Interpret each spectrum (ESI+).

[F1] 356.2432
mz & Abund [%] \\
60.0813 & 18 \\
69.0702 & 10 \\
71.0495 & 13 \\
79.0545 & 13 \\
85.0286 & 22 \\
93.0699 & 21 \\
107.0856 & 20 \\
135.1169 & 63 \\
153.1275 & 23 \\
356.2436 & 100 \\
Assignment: Likely formula C19H33NO5 ([M+H]+, ion C19H34NO5+). RT = 2.9 min.
Assigned peaks: m/z 60.0813 C3H10N+; m/z 69.0702 C5H9+; m/z 71.0495 C4H7O+; m/z 79.0545 C6H7+; m/z 85.0286 C4H5O2+; m/z 93.0699 C7H9+; m/z 107.0856 C8H11+; m/z 135.1169 C10H15+; m/z 153.1275 C10H17O+; m/z 356.2436 C19H34NO5+ precursor

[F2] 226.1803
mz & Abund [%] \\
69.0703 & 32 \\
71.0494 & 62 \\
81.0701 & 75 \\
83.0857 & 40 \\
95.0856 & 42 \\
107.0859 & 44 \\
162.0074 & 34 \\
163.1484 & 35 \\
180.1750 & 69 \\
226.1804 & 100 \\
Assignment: The ion is C13H24NO2+. RT = 3.0 min.
Assigned peaks: m/z 69.0703 C5H9+; m/z 71.0494 C4H7O+; m/z 81.0701 C6H9+; m/z 83.0857 C6H11+; m/z 95.0856 C7H11+; m/z 107.0859 C8H11+; m/z 163.1484 C12H19+; m/z 180.1750 C12H22N+; m/z 226.1804 C13H24NO2+ precursor

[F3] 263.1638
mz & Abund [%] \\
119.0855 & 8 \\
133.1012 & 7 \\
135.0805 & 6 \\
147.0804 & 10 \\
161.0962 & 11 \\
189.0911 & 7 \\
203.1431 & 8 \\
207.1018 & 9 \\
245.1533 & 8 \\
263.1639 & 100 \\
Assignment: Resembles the [M+H-H2O]+ spectrum of artemisinin (CC1CCC2C(C)C(=O)OC3OC4(C)CCC1C32OO4, m/z 265.1434); the precursor differs by +CH2 -O. That gives C16H23O3+. Treat the relationship as a lead only. RT = 3.1 min.
Assigned peaks: m/z 119.0855 C9H11+; m/z 133.1012 C10H13+; m/z 135.0805 C9H11O+; m/z 147.0804 C10H11O+; m/z 161.0962 C11H13O+; m/z 189.0911 C12H13O2+; m/z 203.1431 C14H19O+; m/z 207.1018 C12H15O3+; m/z 245.1533 C16H21O2+; m/z 263.1639 C16H23O3+ precursor

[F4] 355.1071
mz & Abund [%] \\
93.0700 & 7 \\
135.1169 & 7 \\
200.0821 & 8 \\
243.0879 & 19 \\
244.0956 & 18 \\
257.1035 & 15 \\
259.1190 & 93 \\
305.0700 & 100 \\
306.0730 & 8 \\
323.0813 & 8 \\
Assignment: Likely formula C14H18N4O5S ([M+H]+, ion C14H19N4O5S+). RT = 2.9 min.
Assigned peaks: m/z 93.0700 C7H9+; m/z 135.1169 C10H15+; m/z 200.0821 C11H10N3O+; m/z 243.0879 C12H11N4O2+; m/z 244.0956 C12H12N4O2+•; m/z 257.1035 C13H13N4O2+; m/z 259.1190 C13H15N4O2+; m/z 305.0700 C13H13N4O3S+; m/z 323.0813 C13H15N4O4S+

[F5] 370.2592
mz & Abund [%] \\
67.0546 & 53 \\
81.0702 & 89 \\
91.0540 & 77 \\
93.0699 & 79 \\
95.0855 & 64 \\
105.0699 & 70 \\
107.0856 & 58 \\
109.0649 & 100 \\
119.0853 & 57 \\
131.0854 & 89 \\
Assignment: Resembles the [M+NH4]+ spectrum of 7-hydroxy-1,4a-dimethyl-9-oxo-7-propan-2-yl-2,3,4,4b,5,6,10,10a-octahydrophenanthrene-1-carboxylic acid (CC(C)C1(O)C=C2C(=O)CC3C(C)(C(=O)O)CCCC3(C)C2CC1, m/z 352.2482); the precursor differs by +H2O. Ion formula C20H36NO5+. The link is tentative. RT = 3.1 min.
Assigned peaks: m/z 67.0546 C5H7+; m/z 81.0702 C6H9+; m/z 91.0540 C7H7+; m/z 93.0699 C7H9+; m/z 95.0855 C7H11+; m/z 105.0699 C8H9+; m/z 107.0856 C8H11+; m/z 109.0649 C7H9O+; m/z 119.0853 C9H11+; m/z 131.0854 C10H11+

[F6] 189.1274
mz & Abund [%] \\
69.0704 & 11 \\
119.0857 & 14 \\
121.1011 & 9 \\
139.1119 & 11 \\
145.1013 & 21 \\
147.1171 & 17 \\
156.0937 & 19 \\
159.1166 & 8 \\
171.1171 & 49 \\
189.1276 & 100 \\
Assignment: The ion is C13H17O+. RT = 3.0 min.
Assigned peaks: m/z 69.0704 C5H9+; m/z 119.0857 C9H11+; m/z 121.1011 C9H13+; m/z 139.1119 C9H15O+; m/z 145.1013 C11H13+; m/z 147.1171 C11H15+; m/z 156.0937 C12H12+•; m/z 159.1166 C12H15+; m/z 171.1171 C13H15+; m/z 189.1276 C13H17O+ precursor

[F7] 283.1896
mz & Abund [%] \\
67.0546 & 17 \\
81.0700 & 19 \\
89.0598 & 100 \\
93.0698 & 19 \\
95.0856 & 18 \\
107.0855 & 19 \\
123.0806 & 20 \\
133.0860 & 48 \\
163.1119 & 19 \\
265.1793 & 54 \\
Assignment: The ion is C16H27O4+. RT = 2.8 min.
Assigned peaks: m/z 67.0546 C5H7+; m/z 81.0700 C6H9+; m/z 93.0698 C7H9+; m/z 95.0856 C7H11+; m/z 107.0855 C8H11+; m/z 123.0806 C8H11O+; m/z 163.1119 C11H15O+; m/z 265.1793 C16H25O3+

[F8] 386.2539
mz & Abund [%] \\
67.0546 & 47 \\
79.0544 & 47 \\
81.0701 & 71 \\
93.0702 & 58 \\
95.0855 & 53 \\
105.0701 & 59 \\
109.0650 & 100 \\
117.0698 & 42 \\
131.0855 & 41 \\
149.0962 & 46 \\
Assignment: The ion is C20H36NO6+. RT = 2.8 min.
Assigned peaks: m/z 67.0546 C5H7+; m/z 79.0544 C6H7+; m/z 81.0701 C6H9+; m/z 93.0702 C7H9+; m/z 95.0855 C7H11+; m/z 105.0701 C8H9+; m/z 109.0650 C7H9O+; m/z 117.0698 C9H9+; m/z 131.0855 C10H11+; m/z 149.0962 C10H13O+

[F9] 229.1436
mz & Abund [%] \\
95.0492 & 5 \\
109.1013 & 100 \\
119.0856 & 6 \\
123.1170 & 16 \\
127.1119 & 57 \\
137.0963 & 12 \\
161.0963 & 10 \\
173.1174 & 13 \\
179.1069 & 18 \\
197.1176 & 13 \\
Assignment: Likely formula C12H20O4 ([M+H]+, ion C12H21O4+). Class: Keto acids and derivatives. RT = 2.8 min.
Assigned peaks: m/z 95.0492 C6H7O+; m/z 109.1013 C8H13+; m/z 119.0856 C9H11+; m/z 123.1170 C9H15+; m/z 127.1119 C8H15O+; m/z 137.0963 C9H13O+; m/z 161.0963 C11H13O+; m/z 173.1174 C9H17O3+; m/z 179.1069 C11H15O2+; m/z 197.1176 C11H17O3+

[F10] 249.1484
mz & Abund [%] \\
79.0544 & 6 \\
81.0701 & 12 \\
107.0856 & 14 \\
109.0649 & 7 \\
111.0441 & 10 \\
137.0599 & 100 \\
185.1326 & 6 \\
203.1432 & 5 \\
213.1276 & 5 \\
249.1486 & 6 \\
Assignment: The ion is C15H21O3+. RT = 3.0 min.
Assigned peaks: m/z 79.0544 C6H7+; m/z 81.0701 C6H9+; m/z 107.0856 C8H11+; m/z 109.0649 C7H9O+; m/z 111.0441 C6H7O2+; m/z 137.0599 C8H9O2+; m/z 185.1326 C14H17+; m/z 203.1432 C14H19O+; m/z 213.1276 C15H17O+; m/z 249.1486 C15H21O3+ precursor

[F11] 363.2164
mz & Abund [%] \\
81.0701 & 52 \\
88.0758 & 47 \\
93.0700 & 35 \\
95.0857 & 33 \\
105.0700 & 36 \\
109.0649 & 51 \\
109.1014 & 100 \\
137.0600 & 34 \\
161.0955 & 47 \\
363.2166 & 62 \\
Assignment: The ion is C21H31O5+. RT = 2.9 min.
Assigned peaks: m/z 81.0701 C6H9+; m/z 93.0700 C7H9+; m/z 95.0857 C7H11+; m/z 105.0700 C8H9+; m/z 109.0649 C7H9O+; m/z 109.1014 C8H13+; m/z 137.0600 C8H9O2+; m/z 161.0955 C11H13O+; m/z 363.2166 C21H31O5+ precursor

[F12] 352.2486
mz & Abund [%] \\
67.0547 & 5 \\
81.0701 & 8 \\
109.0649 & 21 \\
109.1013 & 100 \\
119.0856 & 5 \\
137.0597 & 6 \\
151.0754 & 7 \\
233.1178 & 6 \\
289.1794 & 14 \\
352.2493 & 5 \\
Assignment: Likely formula C20H30O4 ([M+NH4]+, ion C20H34NO4+). Class: Prenol lipids. RT = 2.8 min.
Assigned peaks: m/z 67.0547 C5H7+; m/z 81.0701 C6H9+; m/z 109.0649 C7H9O+; m/z 109.1013 C8H13+; m/z 119.0856 C9H11+; m/z 137.0597 C8H9O2+; m/z 151.0754 C9H11O2+; m/z 289.1794 C18H25O3+; m/z 352.2493 C20H34NO4+ precursor

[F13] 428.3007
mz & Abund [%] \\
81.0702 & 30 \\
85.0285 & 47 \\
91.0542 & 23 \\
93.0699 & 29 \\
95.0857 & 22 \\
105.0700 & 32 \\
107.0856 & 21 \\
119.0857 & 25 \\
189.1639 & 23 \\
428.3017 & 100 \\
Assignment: Level 3: CAR 16:2;O2 | C23H41NO6 | [M+H]+. RT = 3.0 min.
Assigned peaks: m/z 81.0702 C6H9+; m/z 85.0285 C4H5O2+; m/z 91.0542 C7H7+; m/z 93.0699 C7H9+; m/z 95.0857 C7H11+; m/z 105.0700 C8H9+; m/z 107.0856 C8H11+; m/z 119.0857 C9H11+; m/z 189.1639 C14H21+; m/z 428.3017 C23H42NO6+ precursor

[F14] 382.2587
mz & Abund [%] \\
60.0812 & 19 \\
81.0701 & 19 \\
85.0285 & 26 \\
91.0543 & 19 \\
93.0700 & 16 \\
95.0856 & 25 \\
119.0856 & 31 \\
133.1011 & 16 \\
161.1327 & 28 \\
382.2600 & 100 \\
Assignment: Fragments are those of a acylcarnitine. Mass fits CAR 14:3;O, C21H35NO5, as [M+H]+. RT = 3.1 min.
Assigned peaks: m/z 60.0812 C3H10N+; m/z 81.0701 C6H9+; m/z 85.0285 C4H5O2+; m/z 91.0543 C7H7+; m/z 93.0700 C7H9+; m/z 95.0856 C7H11+; m/z 119.0856 C9H11+; m/z 133.1011 C10H13+; m/z 161.1327 C12H17+; m/z 382.2600 C21H36NO5+ precursor

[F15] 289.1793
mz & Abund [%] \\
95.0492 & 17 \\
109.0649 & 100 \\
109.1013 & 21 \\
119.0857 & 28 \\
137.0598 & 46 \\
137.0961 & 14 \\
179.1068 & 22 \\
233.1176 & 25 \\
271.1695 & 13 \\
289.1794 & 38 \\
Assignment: The ion is C18H25O3+. RT = 2.8 min.
Assigned peaks: m/z 95.0492 C6H7O+; m/z 109.0649 C7H9O+; m/z 109.1013 C8H13+; m/z 119.0857 C9H11+; m/z 137.0598 C8H9O2+; m/z 137.0961 C9H13O+; m/z 179.1068 C11H15O2+; m/z 233.1176 C14H17O3+; m/z 271.1695 C18H23O2+; m/z 289.1794 C18H25O3+ precursor

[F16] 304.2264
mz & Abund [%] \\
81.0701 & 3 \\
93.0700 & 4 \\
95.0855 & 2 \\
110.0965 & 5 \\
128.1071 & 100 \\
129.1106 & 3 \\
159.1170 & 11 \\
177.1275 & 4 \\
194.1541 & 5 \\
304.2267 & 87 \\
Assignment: The ion is C19H30NO2+. RT = 2.9 min.
Assigned peaks: m/z 110.0965 C7H12N+; m/z 128.1071 C7H14NO+; m/z 159.1170 C12H15+; m/z 194.1541 C12H20NO+; m/z 304.2267 C19H30NO2+ precursor

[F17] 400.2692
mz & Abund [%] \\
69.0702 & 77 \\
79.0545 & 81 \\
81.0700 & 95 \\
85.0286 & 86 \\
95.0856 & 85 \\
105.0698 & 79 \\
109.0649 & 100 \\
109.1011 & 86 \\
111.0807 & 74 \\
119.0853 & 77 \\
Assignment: Tentative composition C21H38NO6+. RT = 3.0 min.
Assigned peaks: m/z 69.0702 C5H9+; m/z 79.0545 C6H7+; m/z 81.0700 C6H9+; m/z 85.0286 C4H5O2+; m/z 95.0856 C7H11+; m/z 105.0698 C8H9+; m/z 109.0649 C7H9O+; m/z 109.1011 C8H13+; m/z 111.0807 C7H11O+; m/z 119.0853 C9H11+

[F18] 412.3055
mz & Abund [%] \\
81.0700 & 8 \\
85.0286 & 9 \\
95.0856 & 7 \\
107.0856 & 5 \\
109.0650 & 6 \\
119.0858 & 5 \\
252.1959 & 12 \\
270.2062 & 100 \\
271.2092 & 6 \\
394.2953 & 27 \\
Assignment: Likely formula C23H41NO5 ([M+H]+, ion C23H42NO5+). RT = 2.9 min.
Assigned peaks: m/z 81.0700 C6H9+; m/z 85.0286 C4H5O2+; m/z 95.0856 C7H11+; m/z 107.0856 C8H11+; m/z 109.0650 C7H9O+; m/z 119.0858 C9H11+; m/z 252.1959 C15H26NO2+; m/z 270.2062 C15H28NO3+; m/z 394.2953 C23H40NO4+

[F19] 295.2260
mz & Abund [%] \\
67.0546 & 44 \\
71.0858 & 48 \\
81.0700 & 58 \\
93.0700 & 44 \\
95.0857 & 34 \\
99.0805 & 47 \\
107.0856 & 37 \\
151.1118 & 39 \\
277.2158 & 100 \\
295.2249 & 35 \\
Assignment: The ion is C18H31O3+. Class: Fatty Acyls. RT = 3.1 min.
Assigned peaks: m/z 67.0546 C5H7+; m/z 71.0858 C5H11+; m/z 81.0700 C6H9+; m/z 93.0700 C7H9+; m/z 95.0857 C7H11+; m/z 99.0805 C6H11O+; m/z 107.0856 C8H11+; m/z 151.1118 C10H15O+; m/z 277.2158 C18H29O2+; m/z 295.2249 C18H31O3+ precursor

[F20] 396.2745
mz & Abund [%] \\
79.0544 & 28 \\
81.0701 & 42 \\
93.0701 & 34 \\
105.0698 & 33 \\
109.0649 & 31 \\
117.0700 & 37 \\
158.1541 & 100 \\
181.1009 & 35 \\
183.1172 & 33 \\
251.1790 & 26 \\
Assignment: The ion is C22H38NO5+. RT = 3.0 min.
Assigned peaks: m/z 79.0544 C6H7+; m/z 81.0701 C6H9+; m/z 93.0701 C7H9+; m/z 105.0698 C8H9+; m/z 109.0649 C7H9O+; m/z 117.0700 C9H9+; m/z 158.1541 C9H20NO+; m/z 181.1009 C14H13+; m/z 183.1172 C14H15+; m/z 251.1790 C19H23+

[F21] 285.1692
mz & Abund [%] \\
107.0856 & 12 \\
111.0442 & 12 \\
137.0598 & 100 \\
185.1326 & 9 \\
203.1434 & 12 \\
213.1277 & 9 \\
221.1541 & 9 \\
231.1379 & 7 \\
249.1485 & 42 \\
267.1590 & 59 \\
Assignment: The ion is C15H25O5+. RT = 3.0 min.
Assigned peaks: m/z 107.0856 C8H11+; m/z 111.0442 C6H7O2+; m/z 137.0598 C8H9O2+; m/z 185.1326 C14H17+; m/z 203.1434 C14H19O+; m/z 213.1277 C15H17O+; m/z 221.1541 C14H21O2+; m/z 231.1379 C15H19O2+; m/z 249.1485 C15H21O3+; m/z 267.1590 C15H23O4+

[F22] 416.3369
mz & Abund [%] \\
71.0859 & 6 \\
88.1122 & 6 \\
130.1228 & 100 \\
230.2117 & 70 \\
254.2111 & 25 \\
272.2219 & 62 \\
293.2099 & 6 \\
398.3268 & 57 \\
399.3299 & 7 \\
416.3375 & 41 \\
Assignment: Likely formula C23H45NO5 ([M+H]+, ion C23H46NO5+). RT = 3.1 min.
Assigned peaks: m/z 71.0859 C5H11+; m/z 88.1122 C5H14N+; m/z 130.1228 C7H16NO+; m/z 230.2117 C13H28NO2+; m/z 254.2111 C15H28NO2+; m/z 272.2219 C15H30NO3+; m/z 398.3268 C23H44NO4+; m/z 416.3375 C23H46NO5+ precursor

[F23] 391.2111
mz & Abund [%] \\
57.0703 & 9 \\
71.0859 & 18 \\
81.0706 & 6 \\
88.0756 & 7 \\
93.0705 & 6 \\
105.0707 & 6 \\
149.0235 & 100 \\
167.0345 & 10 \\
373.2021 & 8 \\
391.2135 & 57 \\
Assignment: Tentative composition C22H31O6+. RT = 3.1 min.
Assigned peaks: m/z 57.0703 C4H9+; m/z 71.0859 C5H11+; m/z 81.0706 C6H9+; m/z 93.0705 C7H9+; m/z 105.0707 C8H9+; m/z 149.0235 C8H5O3+; m/z 167.0345 C8H7O4+; m/z 373.2021 C22H29O5+; m/z 391.2135 C22H31O6+ precursor

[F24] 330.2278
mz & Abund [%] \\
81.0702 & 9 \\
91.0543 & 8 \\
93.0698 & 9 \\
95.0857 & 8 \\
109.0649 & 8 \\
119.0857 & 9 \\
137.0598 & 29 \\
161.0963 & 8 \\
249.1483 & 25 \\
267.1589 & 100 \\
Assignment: Likely formula C17H28O5 ([M+NH4]+, ion C17H32NO5+). RT = 3.0 min.
Assigned peaks: m/z 81.0702 C6H9+; m/z 91.0543 C7H7+; m/z 93.0698 C7H9+; m/z 95.0857 C7H11+; m/z 109.0649 C7H9O+; m/z 119.0857 C9H11+; m/z 137.0598 C8H9O2+; m/z 161.0963 C11H13O+; m/z 249.1483 C15H21O3+; m/z 267.1589 C15H23O4+

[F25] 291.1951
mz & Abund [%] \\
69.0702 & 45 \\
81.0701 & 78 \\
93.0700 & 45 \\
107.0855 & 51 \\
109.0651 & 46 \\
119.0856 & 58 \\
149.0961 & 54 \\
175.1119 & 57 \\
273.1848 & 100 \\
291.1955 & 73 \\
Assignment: The ion is C18H27O3+. RT = 2.8 min.
Assigned peaks: m/z 69.0702 C5H9+; m/z 81.0701 C6H9+; m/z 93.0700 C7H9+; m/z 107.0855 C8H11+; m/z 109.0651 C7H9O+; m/z 119.0856 C9H11+; m/z 149.0961 C10H13O+; m/z 175.1119 C12H15O+; m/z 273.1848 C18H25O2+; m/z 291.1955 C18H27O3+ precursor

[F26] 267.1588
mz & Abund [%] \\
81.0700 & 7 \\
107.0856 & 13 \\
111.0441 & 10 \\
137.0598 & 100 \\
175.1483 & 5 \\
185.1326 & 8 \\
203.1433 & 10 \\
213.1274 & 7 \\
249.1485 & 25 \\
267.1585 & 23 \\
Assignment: The ion is C15H23O4+. RT = 3.0 min.
Assigned peaks: m/z 81.0700 C6H9+; m/z 107.0856 C8H11+; m/z 111.0441 C6H7O2+; m/z 137.0598 C8H9O2+; m/z 175.1483 C13H19+; m/z 185.1326 C14H17+; m/z 203.1433 C14H19O+; m/z 213.1274 C15H17O+; m/z 249.1485 C15H21O3+; m/z 267.1585 C15H23O4+ precursor

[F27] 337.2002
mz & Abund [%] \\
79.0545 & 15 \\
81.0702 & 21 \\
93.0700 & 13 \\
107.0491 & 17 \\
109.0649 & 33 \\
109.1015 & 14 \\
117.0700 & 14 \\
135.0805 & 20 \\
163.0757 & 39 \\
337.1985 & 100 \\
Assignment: Unassigned. RT = 2.9 min

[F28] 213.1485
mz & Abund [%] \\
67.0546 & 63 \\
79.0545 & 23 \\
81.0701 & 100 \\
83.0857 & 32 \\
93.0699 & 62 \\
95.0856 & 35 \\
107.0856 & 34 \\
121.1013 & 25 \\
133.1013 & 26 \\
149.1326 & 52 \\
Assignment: The ion is C12H21O3+. RT = 3.1 min.
Assigned peaks: m/z 67.0546 C5H7+; m/z 79.0545 C6H7+; m/z 81.0701 C6H9+; m/z 83.0857 C6H11+; m/z 93.0699 C7H9+; m/z 95.0856 C7H11+; m/z 107.0856 C8H11+; m/z 121.1013 C9H13+; m/z 133.1013 C10H13+; m/z 149.1326 C11H17+

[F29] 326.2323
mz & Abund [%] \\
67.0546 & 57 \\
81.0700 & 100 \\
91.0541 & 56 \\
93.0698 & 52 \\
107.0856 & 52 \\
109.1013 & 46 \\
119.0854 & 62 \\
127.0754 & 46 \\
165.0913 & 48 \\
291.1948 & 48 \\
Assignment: Likely formula C18H28O4 ([M+NH4]+, ion C18H32NO4+). RT = 3.1 min.
Assigned peaks: m/z 67.0546 C5H7+; m/z 81.0700 C6H9+; m/z 91.0541 C7H7+; m/z 93.0698 C7H9+; m/z 107.0856 C8H11+; m/z 109.1013 C8H13+; m/z 119.0854 C9H11+; m/z 127.0754 C7H11O2+; m/z 165.0913 C10H13O2+; m/z 291.1948 C18H27O3+

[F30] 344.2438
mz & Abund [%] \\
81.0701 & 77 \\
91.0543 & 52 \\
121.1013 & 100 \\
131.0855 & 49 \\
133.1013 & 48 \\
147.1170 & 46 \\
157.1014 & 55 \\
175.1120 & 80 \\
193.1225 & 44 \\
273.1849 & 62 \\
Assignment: Likely formula C18H30O5 ([M+NH4]+, ion C18H34NO5+). RT = 2.8 min.
Assigned peaks: m/z 81.0701 C6H9+; m/z 91.0543 C7H7+; m/z 121.1013 C9H13+; m/z 131.0855 C10H11+; m/z 133.1013 C10H13+; m/z 147.1170 C11H15+; m/z 157.1014 C12H13+; m/z 175.1120 C12H15O+; m/z 273.1849 C18H25O2+

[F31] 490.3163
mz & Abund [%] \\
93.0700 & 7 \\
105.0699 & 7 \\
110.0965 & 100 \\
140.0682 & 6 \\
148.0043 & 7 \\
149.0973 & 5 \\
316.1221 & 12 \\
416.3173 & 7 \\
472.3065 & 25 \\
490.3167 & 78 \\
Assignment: The ion is C28H44NO6+. RT = 2.9 min.
Candidates for C28H43NO6 [M+H]+, with the chance of each: 14% Borrelidin, CC1CC(C)CC(C)C(O)C(C#N)=CC=CCC(C2CCCC2C(=O)O)OC(=O)CC(O)C(C)C1; 86% none of these
Assigned peaks: m/z 93.0700 C7H9+; m/z 105.0699 C8H9+; m/z 110.0965 C7H12N+; m/z 416.3173 C26H42NO3+; m/z 472.3065 C28H42NO5+; m/z 490.3167 C28H44NO6+ precursor

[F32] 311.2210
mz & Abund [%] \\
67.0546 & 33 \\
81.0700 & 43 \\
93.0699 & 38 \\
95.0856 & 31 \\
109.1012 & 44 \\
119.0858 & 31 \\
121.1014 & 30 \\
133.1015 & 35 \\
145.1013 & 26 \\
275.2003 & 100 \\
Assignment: The ion is C18H31O4+. Class: Fatty Acyls. RT = 2.9 min.
Assigned peaks: m/z 67.0546 C5H7+; m/z 81.0700 C6H9+; m/z 93.0699 C7H9+; m/z 95.0856 C7H11+; m/z 109.1012 C8H13+; m/z 119.0858 C9H11+; m/z 121.1014 C9H13+; m/z 133.1015 C10H13+; m/z 145.1013 C11H13+; m/z 275.2003 C18H27O2+

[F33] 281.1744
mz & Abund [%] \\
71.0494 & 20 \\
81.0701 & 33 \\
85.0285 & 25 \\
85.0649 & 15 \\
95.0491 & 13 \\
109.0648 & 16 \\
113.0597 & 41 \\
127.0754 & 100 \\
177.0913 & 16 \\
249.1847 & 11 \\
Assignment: The ion is C16H25O4+. RT = 3.1 min.
Assigned peaks: m/z 71.0494 C4H7O+; m/z 81.0701 C6H9+; m/z 85.0285 C4H5O2+; m/z 85.0649 C5H9O+; m/z 95.0491 C6H7O+; m/z 109.0648 C7H9O+; m/z 113.0597 C6H9O2+; m/z 127.0754 C7H11O2+; m/z 177.0913 C11H13O2+

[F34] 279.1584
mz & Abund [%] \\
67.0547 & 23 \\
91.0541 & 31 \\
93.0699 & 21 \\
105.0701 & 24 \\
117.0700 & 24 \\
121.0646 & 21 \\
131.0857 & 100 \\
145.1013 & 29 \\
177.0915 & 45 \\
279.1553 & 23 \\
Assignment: The ion is C16H23O4+. RT = 2.9 min.
Assigned peaks: m/z 67.0547 C5H7+; m/z 91.0541 C7H7+; m/z 93.0699 C7H9+; m/z 105.0701 C8H9+; m/z 117.0700 C9H9+; m/z 121.0646 C8H9O+; m/z 131.0857 C10H11+; m/z 145.1013 C11H13+; m/z 177.0915 C11H13O2+

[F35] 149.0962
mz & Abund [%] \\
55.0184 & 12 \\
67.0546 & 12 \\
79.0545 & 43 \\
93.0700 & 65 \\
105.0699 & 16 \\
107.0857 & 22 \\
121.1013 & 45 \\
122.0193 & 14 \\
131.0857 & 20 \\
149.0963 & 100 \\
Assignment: The ion is C10H13O+. RT = 3.0 min.
Assigned peaks: m/z 55.0184 C3H3O+; m/z 67.0546 C5H7+; m/z 79.0545 C6H7+; m/z 93.0700 C7H9+; m/z 105.0699 C8H9+; m/z 107.0857 C8H11+; m/z 121.1013 C9H13+; m/z 131.0857 C10H11+; m/z 149.0963 C10H13O+ precursor

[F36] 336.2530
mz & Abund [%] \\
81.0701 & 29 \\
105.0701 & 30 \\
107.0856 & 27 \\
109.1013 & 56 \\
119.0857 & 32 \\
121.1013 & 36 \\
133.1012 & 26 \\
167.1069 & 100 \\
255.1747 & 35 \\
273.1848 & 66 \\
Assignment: Likely formula C20H30O3 ([M+NH4]+, ion C20H34NO3+). RT = 3.0 min.
Assigned peaks: m/z 81.0701 C6H9+; m/z 105.0701 C8H9+; m/z 107.0856 C8H11+; m/z 109.1013 C8H13+; m/z 119.0857 C9H11+; m/z 121.1013 C9H13+; m/z 133.1012 C10H13+; m/z 167.1069 C10H15O2+; m/z 255.1747 C18H23O+; m/z 273.1848 C18H25O2+

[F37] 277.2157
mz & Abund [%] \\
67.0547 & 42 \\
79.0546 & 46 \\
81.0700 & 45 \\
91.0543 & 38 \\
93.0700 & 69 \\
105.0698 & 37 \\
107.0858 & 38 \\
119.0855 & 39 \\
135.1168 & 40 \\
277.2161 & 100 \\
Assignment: The ion is C18H29O2+. RT = 3.1 min.
Assigned peaks: m/z 67.0547 C5H7+; m/z 79.0546 C6H7+; m/z 81.0700 C6H9+; m/z 91.0543 C7H7+; m/z 93.0700 C7H9+; m/z 105.0698 C8H9+; m/z 107.0858 C8H11+; m/z 119.0855 C9H11+; m/z 135.1168 C10H15+; m/z 277.2161 C18H29O2+ precursor

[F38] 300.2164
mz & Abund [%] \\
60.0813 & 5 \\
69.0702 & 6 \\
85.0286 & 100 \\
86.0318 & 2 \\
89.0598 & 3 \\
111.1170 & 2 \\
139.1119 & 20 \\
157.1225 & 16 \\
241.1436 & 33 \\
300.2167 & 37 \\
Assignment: Lipid: CAR 9:1 (C16H29NO4, [M+H]+). RT = 2.8 min.
Assigned peaks: m/z 60.0813 C3H10N+; m/z 69.0702 C5H9+; m/z 85.0286 C4H5O2+; m/z 139.1119 C9H15O+; m/z 157.1225 C9H17O2+; m/z 241.1436 C13H21O4+; m/z 300.2167 C16H30NO4+ precursor

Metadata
Source given for the study: environmental samples
Mass spectrometer: Q Exactive
Preparation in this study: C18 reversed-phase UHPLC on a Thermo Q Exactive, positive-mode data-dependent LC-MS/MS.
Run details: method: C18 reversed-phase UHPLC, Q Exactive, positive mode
Title: EMP 500 Metabolomics
